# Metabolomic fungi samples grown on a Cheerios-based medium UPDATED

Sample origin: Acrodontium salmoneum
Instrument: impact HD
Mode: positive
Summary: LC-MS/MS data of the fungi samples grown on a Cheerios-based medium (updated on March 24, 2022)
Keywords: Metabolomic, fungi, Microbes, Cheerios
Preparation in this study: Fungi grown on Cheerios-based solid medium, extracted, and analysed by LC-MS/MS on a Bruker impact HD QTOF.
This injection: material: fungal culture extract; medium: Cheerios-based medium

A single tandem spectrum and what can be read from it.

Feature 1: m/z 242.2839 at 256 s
m/z=71.085; RelativeIntensity=73; id=C5H11+ loss of C11H25N | m/z=72.088; RelativeIntensity=8 | m/z=83.085; RelativeIntensity=10; id=C6H11+ loss of C10H25N | m/z=85.063; RelativeIntensity=6 | m/z=91.052; RelativeIntensity=9 | m/z=93.067; RelativeIntensity=9 | m/z=95.085; RelativeIntensity=10 | m/z=97.063; RelativeIntensity=13 | m/z=99.045; RelativeIntensity=7 | m/z=103.055; RelativeIntensity=24 | m/z=105.068; RelativeIntensity=8 | m/z=109.062; RelativeIntensity=7 | m/z=111.077; RelativeIntensity=6 | m/z=117.074; RelativeIntensity=6 | m/z=123.080; RelativeIntensity=15 | m/z=130.158; RelativeIntensity=128; id=C8H20N+ loss of C8H16 | m/z=131.048; RelativeIntensity=35 | m/z=135.080; RelativeIntensity=6 | m/z=137.102; RelativeIntensity=6 | m/z=139.076; RelativeIntensity=8 | m/z=152.064; RelativeIntensity=10 | m/z=153.070; RelativeIntensity=13 | m/z=155.084; RelativeIntensity=12 | m/z=165.067; RelativeIntensity=24 | m/z=166.075; RelativeIntensity=10 | m/z=168.056; RelativeIntensity=10 | m/z=197.065; RelativeIntensity=6 | m/z=242.284; RelativeIntensity=999; id=precursor
Assignment: The ion is C16H36N+. Likely class: Organonitrogen compounds. Estimated probability 0.99.
